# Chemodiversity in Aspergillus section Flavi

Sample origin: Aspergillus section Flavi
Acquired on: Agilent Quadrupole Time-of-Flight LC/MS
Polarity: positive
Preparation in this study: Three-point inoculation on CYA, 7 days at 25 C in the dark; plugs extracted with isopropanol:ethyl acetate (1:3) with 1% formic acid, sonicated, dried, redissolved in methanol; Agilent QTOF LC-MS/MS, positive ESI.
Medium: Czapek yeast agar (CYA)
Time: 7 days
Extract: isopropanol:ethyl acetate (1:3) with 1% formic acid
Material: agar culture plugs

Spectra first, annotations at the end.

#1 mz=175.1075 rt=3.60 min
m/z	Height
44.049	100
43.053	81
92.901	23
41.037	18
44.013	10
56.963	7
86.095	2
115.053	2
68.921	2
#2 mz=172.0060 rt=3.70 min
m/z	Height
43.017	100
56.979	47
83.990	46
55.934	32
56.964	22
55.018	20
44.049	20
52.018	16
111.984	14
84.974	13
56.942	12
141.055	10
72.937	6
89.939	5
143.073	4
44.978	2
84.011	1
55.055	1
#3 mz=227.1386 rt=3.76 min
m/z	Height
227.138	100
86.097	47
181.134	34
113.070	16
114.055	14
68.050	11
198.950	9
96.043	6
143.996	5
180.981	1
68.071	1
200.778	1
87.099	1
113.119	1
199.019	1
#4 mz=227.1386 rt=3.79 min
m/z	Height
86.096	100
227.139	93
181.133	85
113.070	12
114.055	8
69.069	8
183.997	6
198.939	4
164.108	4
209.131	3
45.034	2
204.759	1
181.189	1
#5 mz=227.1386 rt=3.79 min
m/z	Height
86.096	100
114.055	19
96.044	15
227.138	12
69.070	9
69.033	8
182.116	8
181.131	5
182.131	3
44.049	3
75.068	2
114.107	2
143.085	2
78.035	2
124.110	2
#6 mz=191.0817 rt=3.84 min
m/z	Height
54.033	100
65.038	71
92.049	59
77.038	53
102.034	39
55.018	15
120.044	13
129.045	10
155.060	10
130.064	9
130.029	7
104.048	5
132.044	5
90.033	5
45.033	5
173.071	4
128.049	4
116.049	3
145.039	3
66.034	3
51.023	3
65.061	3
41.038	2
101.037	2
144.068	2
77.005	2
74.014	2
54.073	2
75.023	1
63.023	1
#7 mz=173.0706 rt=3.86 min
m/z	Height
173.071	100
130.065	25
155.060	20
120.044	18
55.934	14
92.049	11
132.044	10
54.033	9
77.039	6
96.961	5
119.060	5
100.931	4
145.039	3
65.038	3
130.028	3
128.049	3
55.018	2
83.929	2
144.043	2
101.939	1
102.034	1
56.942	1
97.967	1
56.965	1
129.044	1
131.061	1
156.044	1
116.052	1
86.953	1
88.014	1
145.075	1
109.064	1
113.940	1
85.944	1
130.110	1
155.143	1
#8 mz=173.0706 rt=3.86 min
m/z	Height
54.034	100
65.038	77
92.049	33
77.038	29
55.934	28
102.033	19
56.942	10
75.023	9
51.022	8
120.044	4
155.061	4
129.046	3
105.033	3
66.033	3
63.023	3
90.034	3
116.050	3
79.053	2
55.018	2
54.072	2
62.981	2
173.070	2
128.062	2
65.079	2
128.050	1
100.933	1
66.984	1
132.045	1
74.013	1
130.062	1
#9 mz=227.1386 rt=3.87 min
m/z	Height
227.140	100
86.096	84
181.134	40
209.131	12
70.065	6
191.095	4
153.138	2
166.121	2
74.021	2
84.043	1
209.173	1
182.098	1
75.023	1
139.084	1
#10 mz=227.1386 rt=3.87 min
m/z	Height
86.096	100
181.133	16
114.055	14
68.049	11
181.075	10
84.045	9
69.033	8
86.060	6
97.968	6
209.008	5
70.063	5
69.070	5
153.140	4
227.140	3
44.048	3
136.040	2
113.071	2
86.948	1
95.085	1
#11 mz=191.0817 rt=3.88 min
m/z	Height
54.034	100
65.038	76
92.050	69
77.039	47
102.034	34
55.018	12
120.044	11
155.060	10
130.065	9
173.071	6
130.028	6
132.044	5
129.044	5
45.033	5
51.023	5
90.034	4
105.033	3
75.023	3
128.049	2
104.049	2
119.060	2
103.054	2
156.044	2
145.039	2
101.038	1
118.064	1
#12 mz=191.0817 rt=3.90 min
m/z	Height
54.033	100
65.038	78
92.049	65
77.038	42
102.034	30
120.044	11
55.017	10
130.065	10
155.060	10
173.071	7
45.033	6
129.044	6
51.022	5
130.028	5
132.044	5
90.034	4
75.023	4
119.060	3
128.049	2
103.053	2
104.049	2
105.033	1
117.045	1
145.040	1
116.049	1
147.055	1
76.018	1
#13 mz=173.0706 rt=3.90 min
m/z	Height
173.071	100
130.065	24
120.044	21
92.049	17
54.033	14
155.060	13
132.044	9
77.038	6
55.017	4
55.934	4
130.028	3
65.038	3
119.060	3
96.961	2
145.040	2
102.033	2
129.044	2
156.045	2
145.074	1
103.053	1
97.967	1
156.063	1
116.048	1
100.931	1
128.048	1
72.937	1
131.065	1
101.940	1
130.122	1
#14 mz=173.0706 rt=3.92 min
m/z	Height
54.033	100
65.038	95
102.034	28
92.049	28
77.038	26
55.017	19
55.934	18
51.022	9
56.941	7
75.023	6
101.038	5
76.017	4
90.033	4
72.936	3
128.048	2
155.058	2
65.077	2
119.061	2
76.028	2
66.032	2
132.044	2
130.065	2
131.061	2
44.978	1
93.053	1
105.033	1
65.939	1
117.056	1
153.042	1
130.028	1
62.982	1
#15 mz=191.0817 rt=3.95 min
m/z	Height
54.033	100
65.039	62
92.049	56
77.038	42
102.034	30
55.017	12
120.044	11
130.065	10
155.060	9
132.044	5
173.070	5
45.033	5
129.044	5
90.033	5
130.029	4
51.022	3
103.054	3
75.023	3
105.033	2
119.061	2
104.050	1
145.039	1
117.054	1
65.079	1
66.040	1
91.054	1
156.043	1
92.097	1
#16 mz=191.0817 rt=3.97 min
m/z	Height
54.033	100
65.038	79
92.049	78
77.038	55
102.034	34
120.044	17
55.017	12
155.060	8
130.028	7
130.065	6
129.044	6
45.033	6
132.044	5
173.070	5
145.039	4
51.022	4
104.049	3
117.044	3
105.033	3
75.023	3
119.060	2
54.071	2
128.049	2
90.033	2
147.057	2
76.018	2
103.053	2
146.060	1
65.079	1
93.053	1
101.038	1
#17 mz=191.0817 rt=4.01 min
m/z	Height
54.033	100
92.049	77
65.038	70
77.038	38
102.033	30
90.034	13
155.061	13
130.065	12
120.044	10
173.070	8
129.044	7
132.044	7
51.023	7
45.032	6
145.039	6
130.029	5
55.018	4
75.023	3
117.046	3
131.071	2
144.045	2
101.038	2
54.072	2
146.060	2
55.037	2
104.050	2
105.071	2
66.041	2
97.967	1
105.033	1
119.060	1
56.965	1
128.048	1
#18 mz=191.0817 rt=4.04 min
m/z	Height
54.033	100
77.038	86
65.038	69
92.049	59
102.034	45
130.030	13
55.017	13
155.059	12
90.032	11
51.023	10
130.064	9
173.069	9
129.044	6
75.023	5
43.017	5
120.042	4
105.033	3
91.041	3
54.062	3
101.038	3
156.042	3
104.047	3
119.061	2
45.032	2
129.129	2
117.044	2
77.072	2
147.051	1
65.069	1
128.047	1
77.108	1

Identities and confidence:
1 (175.1075): Ion C7H15N2O3+, likely [M+H]+ of C7H14N2O3; structure open. Likely class: Carboxylic acids and derivatives.
Candidates for C7H14N2O3 [M+H]+, with the chance of each: 12% CC(C)CC(NC(N)=O)C(=O)O; 6% carbamoyl (2S)-2-amino-4-methylpentanoate, CC(C)CC(N)C(=O)OC(N)=O; 82% other
Peaks: 43.053 = C3H7+ (loss of C4H8N2O3); 44.013 = CH2NO+ (loss of C6H13NO2); 44.049 = C2H6N+ (loss of C5H9NO3)
2 (172.0060): Ion formula probably C6H6NO3S+.
Peaks: 43.017 = C2H3O+ (loss of C4H3NO2S); 52.018 = C3H2N+ (loss of C3H4O3S); 55.018 = C3H3O+ (loss of C3H3NO2S); 56.979 = C2HS+ (loss of C4H5NO3); 83.990 = C3H2NS+ (loss of C3H4O3); 84.974 = C3HOS+ (loss of C3H5NO2); 111.984 = C4H2NOS+ (loss of C2H4O2)
3 (227.1386): Ion C11H19N2O3+, likely [M+H]+ of C11H18N2O3; structure open. Likely class: Carboxylic acids and derivatives.
Candidates for C11H18N2O3 [M+H]+, with the chance of each: 6% CC(C)CC1NC(=O)C2C(O)CCN2C1=O; 6% CCC(C)C1NC(=O)C2C(O)CCN2C1=O; 5% CC(C)CC1N=C(O)C2CCC(O)N2C1=O; 4% Staphyloamide A, CCC(C)C1NC(=O)C2(O)CCCN2C1=O; 79% other
Peaks: 68.050 = C4H6N+ (loss of C7H13NO3); 86.097 = C5H12N+ (loss of C6H7NO3); 96.043 = C5H6NO+ (loss of C6H13NO2); 113.070 = C5H9N2O+ (loss of C6H10O2); 114.055 = C5H8NO2+ (loss of C6H11NO); 181.134 = C10H17N2O+ (loss of CH2O2); 227.138 = C11H19N2O3+ precursor
4 (227.1386): Ion C11H19N2O3+, likely [M+H]+ of C11H18N2O3; structure open. Likely class: Carboxylic acids and derivatives.
Candidates for C11H18N2O3 [M+H]+, with the chance of each: 6% CC(C)CC1NC(=O)C2C(O)CCN2C1=O; 6% CCC(C)C1NC(=O)C2C(O)CCN2C1=O; 5% CC(C)CC1N=C(O)C2CCC(O)N2C1=O; 4% Staphyloamide A, CCC(C)C1NC(=O)C2(O)CCCN2C1=O; 79% other
Peaks: 69.069 = C5H9+ (loss of C6H10N2O3); 86.096 = C5H12N+ (loss of C6H7NO3); 113.070 = C5H9N2O+ (loss of C6H10O2); 114.055 = C5H8NO2+ (loss of C6H11NO); 181.133 = C10H17N2O+ (loss of CH2O2); 227.139 = C11H19N2O3+ precursor
5 (227.1386): Ion C11H19N2O3+, likely [M+H]+ of C11H18N2O3; structure open. Likely class: Carboxylic acids and derivatives.
Candidates for C11H18N2O3 [M+H]+, with the chance of each: 6% CC(C)CC1NC(=O)C2C(O)CCN2C1=O; 6% CCC(C)C1NC(=O)C2C(O)CCN2C1=O; 5% CC(C)CC1N=C(O)C2CCC(O)N2C1=O; 4% Staphyloamide A, CCC(C)C1NC(=O)C2(O)CCCN2C1=O; 79% other
Peaks: 69.033 = C4H5O+ (loss of C7H14N2O2); 69.070 = C5H9+ (loss of C6H10N2O3); 86.096 = C5H12N+ (loss of C6H7NO3); 96.044 = C5H6NO+ (loss of C6H13NO2); 114.055 = C5H8NO2+ (loss of C6H11NO); 182.116 = C10H16NO2+ (loss of CH3NO); 227.138 = C11H19N2O3+ precursor
6 (191.0817): Tentative: 2-[(1S)-1-hydroxyethyl]-1H-quinazolin-4-one (C10H10N2O2, [M+H]+), c12ccccc1c(=O)nc(C(C)O)[nH]2, or a close isomer.
Peaks: 45.033 = C2H5O+ (loss of C8H6N2O); 51.023 = C4H3+ (loss of C6H8N2O2); 54.033 = C3H4N+ (loss of C7H7NO2); 55.018 = C3H3O+ (loss of C7H8N2O); 65.038 = C5H5+ (loss of C5H6N2O2); 77.038 = C6H5+ (loss of C4H6N2O2); 90.033 = C6H4N+ (loss of C4H7NO2); 92.049 = C6H6N+ (loss of C4H5NO2); 102.034 = C7H4N+ (loss of C3H7NO2); 104.048 = C7H6N+ (loss of C3H5NO2); 120.044 = C7H6NO+ (loss of C3H5NO); 128.049 = C9H6N+ (loss of CH5NO2); 129.045 = C8H5N2+ (loss of C2H6O2); 130.064 = C9H8N+ (loss of CH3NO2); 132.044 = C8H6NO+ (loss of C2H5NO); 145.039 = C8H5N2O+ (loss of C2H6O); 155.060 = C10H7N2+ (loss of 2 H2O); 173.071 = C10H9N2O+ (loss of H2O)
7 (173.0706): Composition C10H9N2O+; not identified further. Likely class: Diazanaphthalenes.
Peaks: 54.033 = C3H4N+ (loss of C7H5NO); 55.018 = C3H3O+ (loss of C7H6N2); 65.038 = C5H5+ (loss of C5H4N2O); 77.039 = C6H5+ (loss of C4H4N2O); 92.049 = C6H6N+ (loss of C4H3NO); 102.034 = C7H4N+ (loss of C3H5NO); 119.060 = C7H7N2+ (loss of C3H2O); 120.044 = C7H6NO+ (loss of C3H3N); 128.049 = C9H6N+ (loss of CH3NO); 129.044 = C8H5N2+ (loss of C2H4O); 130.065 = C9H8N+ (loss of HNCO); 131.061 = C8H7N2+ (loss of C2H2O); 132.044 = C8H6NO+ (loss of C2H3N); 145.039 = C8H5N2O+ (loss of C2H4); 155.060 = C10H7N2+ (loss of H2O); 156.044 = C10H6NO+ (loss of NH3); 173.071 = C10H9N2O+ precursor
8 (173.0706): Composition C10H9N2O+; not identified further.
Peaks: 51.022 = C4H3+ (loss of C6H6N2O); 54.034 = C3H4N+ (loss of C7H5NO); 65.038 = C5H5+ (loss of C5H4N2O); 77.038 = C6H5+ (loss of C4H4N2O); 92.049 = C6H6N+ (loss of C4H3NO); 102.033 = C7H4N+ (loss of C3H5NO); 120.044 = C7H6NO+ (loss of C3H3N); 173.070 = C10H9N2O+ precursor
9 (227.1386): Ion C11H19N2O3+, likely [M+H]+ of C11H18N2O3; structure open. Likely class: Carboxylic acids and derivatives.
Candidates for C11H18N2O3 [M+H]+, with the chance of each: 6% CC(C)CC1NC(=O)C2C(O)CCN2C1=O; 6% CCC(C)C1NC(=O)C2C(O)CCN2C1=O; 5% CC(C)CC1N=C(O)C2CCC(O)N2C1=O; 4% Staphyloamide A, CCC(C)C1NC(=O)C2(O)CCCN2C1=O; 79% other
Peaks: 70.065 = C4H8N+ (loss of C7H11NO3); 86.096 = C5H12N+ (loss of C6H7NO3); 181.134 = C10H17N2O+ (loss of CH2O2); 227.140 = C11H19N2O3+ precursor
10 (227.1386): Ion C11H19N2O3+, likely [M+H]+ of C11H18N2O3; structure open. Likely class: Carboxylic acids and derivatives.
Candidates for C11H18N2O3 [M+H]+, with the chance of each: 6% CC(C)CC1NC(=O)C2C(O)CCN2C1=O; 6% CCC(C)C1NC(=O)C2C(O)CCN2C1=O; 5% CC(C)CC1N=C(O)C2CCC(O)N2C1=O; 4% Staphyloamide A, CCC(C)C1NC(=O)C2(O)CCCN2C1=O; 79% other
Peaks: 68.049 = C4H6N+ (loss of C7H13NO3); 69.033 = C4H5O+ (loss of C7H14N2O2); 69.070 = C5H9+ (loss of C6H10N2O3); 84.045 = C4H6NO+ (loss of C7H13NO2); 86.060 = C4H8NO+ (loss of C7H11NO2); 86.096 = C5H12N+ (loss of C6H7NO3); 114.055 = C5H8NO2+ (loss of C6H11NO); 181.133 = C10H17N2O+ (loss of CH2O2); 227.140 = C11H19N2O3+ precursor
11 (191.0817): Neutral formula C10H10N2O2 ([M+H]+); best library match 2-[(1S)-1-hydroxyethyl]-1H-quinazolin-4-one, SMILES c1cccc2[nH]c(C(C)O)nc(=O)c12. Class: Diazanaphthalenes.
Peaks: 45.033 = C2H5O+ (loss of C8H6N2O); 51.023 = C4H3+ (loss of C6H8N2O2); 54.034 = C3H4N+ (loss of C7H7NO2); 55.018 = C3H3O+ (loss of C7H8N2O); 65.038 = C5H5+ (loss of C5H6N2O2); 77.039 = C6H5+ phenyl; 90.034 = C6H4N+ (loss of C4H7NO2); 92.050 = C6H6N+ (loss of C4H5NO2); 102.034 = C7H4N+ (loss of C3H7NO2); 103.054 = C8H7+ (loss of C2H4N2O2); 104.049 = C7H6N+ (loss of C3H5NO2); 105.033 = C7H5O+ (loss of C3H6N2O); 118.064 = C8H8N+ (loss of C2H3NO2); 119.060 = C7H7N2+ (loss of C3H4O2); 120.044 = C7H6NO+ (loss of C3H5NO); 128.049 = C9H6N+ (loss of CH5NO2); 129.044 = C8H5N2+ (loss of C2H6O2); 130.065 = C9H8N+ (loss of CH3NO2); 132.044 = C8H6NO+ (loss of C2H5NO); 145.039 = C8H5N2O+ (loss of C2H6O); 155.060 = C10H7N2+ (loss of 2 H2O); 156.044 = C10H6NO+ (loss of H2O + NH3); 173.071 = C10H9N2O+ (loss of H2O)
12 (191.0817): [M+H]+ of 2-[(1S)-1-hydroxyethyl]-1H-quinazolin-4-one (C10H10N2O2); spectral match. CC(O)c1nc(=O)c2ccccc2[nH]1.
Peaks: 45.033 = C2H5O+ (loss of C8H6N2O); 51.022 = C4H3+ (loss of C6H8N2O2); 54.033 = C3H4N+ (loss of C7H7NO2); 55.017 = C3H3O+ (loss of C7H8N2O); 65.038 = C5H5+ (loss of C5H6N2O2); 77.038 = C6H5+ phenyl; 90.034 = C6H4N+ (loss of C4H7NO2); 92.049 = C6H6N+ (loss of C4H5NO2); 102.034 = C7H4N+ (loss of C3H7NO2); 103.053 = C8H7+ (loss of C2H4N2O2); 104.049 = C7H6N+ (loss of C3H5NO2); 105.033 = C7H5O+ (loss of C3H6N2O); 117.045 = C7H5N2+ (loss of C3H6O2); 119.060 = C7H7N2+ (loss of C3H4O2); 120.044 = C7H6NO+ (loss of C3H5NO); 128.049 = C9H6N+ (loss of CH5NO2); 129.044 = C8H5N2+ (loss of C2H6O2); 130.065 = C9H8N+ (loss of CH3NO2); 132.044 = C8H6NO+ (loss of C2H5NO); 145.040 = C8H5N2O+ (loss of C2H6O); 147.055 = C8H7N2O+ (loss of C2H4O); 155.060 = C10H7N2+ (loss of 2 H2O); 173.071 = C10H9N2O+ (loss of H2O)
13 (173.0706): Composition C10H9N2O+; not identified further. Likely class: Diazanaphthalenes.
Peaks: 54.033 = C3H4N+ (loss of C7H5NO); 55.017 = C3H3O+ (loss of C7H6N2); 65.038 = C5H5+ (loss of C5H4N2O); 77.038 = C6H5+ (loss of C4H4N2O); 92.049 = C6H6N+ (loss of C4H3NO); 102.033 = C7H4N+ (loss of C3H5NO); 119.060 = C7H7N2+ (loss of C3H2O); 120.044 = C7H6NO+ (loss of C3H3N); 129.044 = C8H5N2+ (loss of C2H4O); 130.065 = C9H8N+ (loss of HNCO); 132.044 = C8H6NO+ (loss of C2H3N); 145.040 = C8H5N2O+ (loss of C2H4); 155.060 = C10H7N2+ (loss of H2O); 156.045 = C10H6NO+ (loss of NH3); 173.071 = C10H9N2O+ precursor
14 (173.0706): Composition C10H9N2O+; not identified further.
Peaks: 51.022 = C4H3+ (loss of C6H6N2O); 54.033 = C3H4N+ (loss of C7H5NO); 55.017 = C3H3O+ (loss of C7H6N2); 65.038 = C5H5+ (loss of C5H4N2O); 77.038 = C6H5+ (loss of C4H4N2O); 92.049 = C6H6N+ (loss of C4H3NO); 101.038 = C8H5+ (loss of C2H4N2O); 102.034 = C7H4N+ (loss of C3H5NO)
15 (191.0817): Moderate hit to 2-[(1S)-1-hydroxyethyl]-1H-quinazolin-4-one, CC(O)c1nc(=O)c2ccccc2[nH]1; C10H10N2O2 as [M+H]+. The formula is firmer than the structure.
Peaks: 45.033 = C2H5O+ (loss of C8H6N2O); 51.022 = C4H3+ (loss of C6H8N2O2); 54.033 = C3H4N+ (loss of C7H7NO2); 55.017 = C3H3O+ (loss of C7H8N2O); 65.039 = C5H5+ (loss of C5H6N2O2); 77.038 = C6H5+ (loss of C4H6N2O2); 90.033 = C6H4N+ (loss of C4H7NO2); 92.049 = C6H6N+ (loss of C4H5NO2); 102.034 = C7H4N+ (loss of C3H7NO2); 103.054 = C8H7+ (loss of C2H4N2O2); 104.050 = C7H6N+ (loss of C3H5NO2); 105.033 = C7H5O+ (loss of C3H6N2O); 119.061 = C7H7N2+ (loss of C3H4O2); 120.044 = C7H6NO+ (loss of C3H5NO); 129.044 = C8H5N2+ (loss of C2H6O2); 130.065 = C9H8N+ (loss of CH3NO2); 132.044 = C8H6NO+ (loss of C2H5NO); 145.039 = C8H5N2O+ (loss of C2H6O); 155.060 = C10H7N2+ (loss of 2 H2O); 156.043 = C10H6NO+ (loss of H2O + NH3); 173.070 = C10H9N2O+ (loss of H2O)
16 (191.0817): C10H10N2O2, [M+H]+: 2-[(1S)-1-hydroxyethyl]-1H-quinazolin-4-one or an isomer (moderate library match). CC(O)c1nc(=O)c2ccccc2[nH]1.
Peaks: 45.033 = C2H5O+ (loss of C8H6N2O); 51.022 = C4H3+ (loss of C6H8N2O2); 54.033 = C3H4N+ (loss of C7H7NO2); 55.017 = C3H3O+ (loss of C7H8N2O); 65.038 = C5H5+ (loss of C5H6N2O2); 77.038 = C6H5+ (loss of C4H6N2O2); 90.033 = C6H4N+ (loss of C4H7NO2); 92.049 = C6H6N+ (loss of C4H5NO2); 102.034 = C7H4N+ (loss of C3H7NO2); 104.049 = C7H6N+ (loss of C3H5NO2); 105.033 = C7H5O+ (loss of C3H6N2O); 117.044 = C7H5N2+ (loss of C3H6O2); 119.060 = C7H7N2+ (loss of C3H4O2); 120.044 = C7H6NO+ (loss of C3H5NO); 128.049 = C9H6N+ (loss of CH5NO2); 129.044 = C8H5N2+ (loss of C2H6O2); 130.065 = C9H8N+ (loss of CH3NO2); 132.044 = C8H6NO+ (loss of C2H5NO); 145.039 = C8H5N2O+ (loss of C2H6O); 146.060 = C9H8NO+ (loss of CH3NO); 155.060 = C10H7N2+ (loss of 2 H2O); 173.070 = C10H9N2O+ (loss of H2O)
17 (191.0817): C10H10N2O2, [M+H]+: 2-[(1S)-1-hydroxyethyl]-1H-quinazolin-4-one or an isomer (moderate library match). CC(O)c1nc(=O)c2ccccc2[nH]1.
Peaks: 45.032 = C2H5O+ (loss of C8H6N2O); 51.023 = C4H3+ (loss of C6H8N2O2); 54.033 = C3H4N+ (loss of C7H7NO2); 55.018 = C3H3O+ (loss of C7H8N2O); 65.038 = C5H5+ (loss of C5H6N2O2); 77.038 = C6H5+ (loss of C4H6N2O2); 90.034 = C6H4N+ (loss of C4H7NO2); 92.049 = C6H6N+ (loss of C4H5NO2); 102.033 = C7H4N+ (loss of C3H7NO2); 105.033 = C7H5O+ (loss of C3H6N2O); 119.060 = C7H7N2+ (loss of C3H4O2); 120.044 = C7H6NO+ (loss of C3H5NO); 129.044 = C8H5N2+ (loss of C2H6O2); 130.065 = C9H8N+ (loss of CH3NO2); 132.044 = C8H6NO+ (loss of C2H5NO); 144.045 = C9H6NO+ (loss of CH5NO); 145.039 = C8H5N2O+ (loss of C2H6O); 146.060 = C9H8NO+ (loss of CH3NO); 155.061 = C10H7N2+ (loss of 2 H2O); 173.070 = C10H9N2O+ (loss of H2O)
18 (191.0817): C10H10N2O2, [M+H]+: 2-[(1S)-1-hydroxyethyl]-1H-quinazolin-4-one or an isomer (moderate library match). CC(O)c1nc(=O)c2ccccc2[nH]1.
Peaks: 43.017 = C2H3O+ (loss of C8H8N2O); 51.023 = C4H3+ (loss of C6H8N2O2); 54.033 = C3H4N+ (loss of C7H7NO2); 55.017 = C3H3O+ (loss of C7H8N2O); 65.038 = C5H5+ (loss of C5H6N2O2); 77.038 = C6H5+ (loss of C4H6N2O2); 92.049 = C6H6N+ (loss of C4H5NO2); 102.034 = C7H4N+ (loss of C3H7NO2); 105.033 = C7H5O+ (loss of C3H6N2O); 117.044 = C7H5N2+ (loss of C3H6O2); 129.044 = C8H5N2+ (loss of C2H6O2); 130.064 = C9H8N+ (loss of CH3NO2)
